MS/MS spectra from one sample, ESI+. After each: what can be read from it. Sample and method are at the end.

{"title": "S1", "prec_mz": 208.0598, "z": "1+", "masses": [84.960,85.029,93.034,94.065,97.029,103.055,118.066,120.046,120.081,121.028,121.066,121.084,136.076,143.999,146.060,149.060,150.057,162.057,164.073,166.050,166.086,167.092,174.055,180.066,184.972,192.066,192.104,203.938], "heights": [16,5,15,21,4,5,5,4,100,41,4,22,12,6,19,16,13,7,6,14,25,6,11,7,4,17,5,9], "assignment": ["","C4H5O2+ (C6H5NO2 lost)","C6H5O+ (C4H5NO3 lost)","C6H8N+ (C4H2O4 lost)","C5H5O2+ (C5H5NO2 lost)","","","","C8H10N+ (C2O4 lost)","C7H5O2+ (C3H5NO2 lost)","","","C8H10NO+ (C2O3 lost)","","C9H8NO+ (CH2O3 lost)","C9H9O2+ (CHNO2 lost)","","","","C8H8NO3+ (C2H2O lost)","","","","C9H10NO3+ (CO lost)","","","",""]}
Result: Ion C10H10NO4+, likely [M+H]+ of C10H9NO4; structure open. Confidence 0.96. It comes off at 31 s.

{"title": "S2", "prec_mz": 328.1027, "z": "1+", "masses": [85.028,97.028,127.039,145.050,148.039,149.043,150.055,166.050,167.053,168.029], "heights": [19,6,5,3,100,10,5,80,8,5], "assignment": ["C4H5O2+","C5H5O2+","C6H7O3+","C6H9O4+ (C8H9NO4 lost)","C8H6NO2+ (C6H12O6 lost)","","","C8H8NO3+ (C6H10O5 lost)","",""]}
Result: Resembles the [M+H]+ spectrum of 3-[4-[(2S,3R,4S,5S,6R)-3,4,5-trihydroxy-6-(hydroxymethyl)oxan-2-yl]oxyphenyl]prop-2-enoic acid (O=C(O)C=Cc1ccc(OC2OC(CO)C(O)C(O)C2O)cc1, m/z 327.1074); the precursor differs by +N -CH. So [M+H]+ of C14H17NO8. Treat the relationship as a lead only. It comes off at 31 s.

{"title": "S3", "prec_mz": 655.3340, "z": "1+", "masses": [84.081,98.096,100.076,112.112,113.071,129.139,148.039,155.118,156.121,166.052,171.149,198.160,212.176,229.202,240.171,251.070,251.107,265.086,322.143,348.129,464.253,476.254,493.281,626.307,627.311,638.309,639.308,655.334], "heights": [10,11,5,25,2,18,4,21,2,3,2,11,12,6,8,10,3,8,3,4,3,3,6,6,3,6,3,100], "assignment": ["C5H10N+","C6H12N+","C5H10NO+","C7H14N+","C5H9N2O+","C7H17N2+","C8H6NO2+","C8H15N2O+","","C11H6N2+•","C9H19N2O+","C10H20N3O+","C11H22N3O+","C11H25N4O+","C12H22N3O2+","C16H11O3+","C17H15O2+","C17H13O3+","","C14H22NO9+","C27H34N3O4+ (C7H13NO5 lost)","C28H34N3O4+ (C6H13NO5 lost)","C28H37N4O4+ (C6H10O5 lost)","C33H44N3O9+ (CH3N lost)","","C34H44N3O9+ (NH3 lost)","","C34H47N4O9+ (precursor)"]}
Result: Ion C34H47N4O9+, likely [M+H]+ of C34H46N4O9; structure open. Confidence 0.94. It comes off at 32 s.

{"title": "S4", "prec_mz": 511.2916, "z": "1+", "masses": [84.081,98.096,100.076,112.112,119.049,120.057,129.138,155.118,169.133,214.191,225.091,229.202,238.154,251.070,252.074,265.085,266.089,322.143,348.123,419.196,450.239,464.255,475.271,476.254,493.281,494.284,495.287,511.291], "heights": [9,19,12,6,6,4,4,22,6,10,3,8,3,23,4,27,7,7,4,4,4,4,3,7,100,41,6,33], "assignment": ["C5H10N+","C6H12N+","C5H10NO+","C7H14N+","C8H7O+","","C7H17N2+","C8H15N2O+","C9H17N2O+","C11H24N3O+","","C11H25N4O+","","C16H11O3+","","C17H13O3+","","C20H20NO3+ (C8H19N3O2 lost)","","","","C27H34N3O4+ (CH5NO lost)","","C28H34N3O4+ (H2O + NH3 lost)","C28H37N4O4+ (H2O lost)","","","C28H39N4O5+ (precursor)"]}
Result: Ion C28H39N4O5+, likely [M+H]+ of C28H38N4O5; structure open. Confidence 0.94. It comes off at 32 s.

{"title": "S5", "prec_mz": 350.0854, "z": "1+", "masses": [85.029,114.092,127.040,128.845,129.140,139.039,145.052,148.040,150.056,162.057,166.053,171.065,172.099,188.035,189.027,189.125,190.034,190.051,207.033,219.019,230.080,231.138,237.031,240.062,265.059,307.073,335.371,350.085], "heights": [3,5,1,1,1,9,1,1,2,2,1,14,1,4,18,2,1,1,1,1,1,5,1,1,7,1,1,100], "assignment": ["","","C6H7O3+","","","C7H7O3+","","","","","","C8H11O4+ (C6H6NNaO4 lost)","","","C6H7NO6+•","","C6H8NO6+ (C8H9NaO2 lost)","","","","C13H12NO3+ (CH5NaO5 lost)","","","C12H11NNaO3+ (C2H6O5 lost)","C12H11NO6+•","","","C14H17NNaO8+ (precursor)"]}
Result: Ion C14H17NNaO8+, likely [M+Na]+ of C14H17NO8; structure open. This ion alone may not settle the call. Confidence 0.92. It comes off at 32 s.

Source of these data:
Sample origin: Zea mays with Bacillus subtilis
Acquired on: Q-Exactive
Study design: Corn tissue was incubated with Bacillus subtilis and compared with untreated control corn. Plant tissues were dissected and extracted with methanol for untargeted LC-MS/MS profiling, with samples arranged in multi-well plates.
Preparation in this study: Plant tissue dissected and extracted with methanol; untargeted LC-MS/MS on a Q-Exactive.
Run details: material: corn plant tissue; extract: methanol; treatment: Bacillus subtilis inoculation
Project: Corn-Bacillus Interaction V
Keywords: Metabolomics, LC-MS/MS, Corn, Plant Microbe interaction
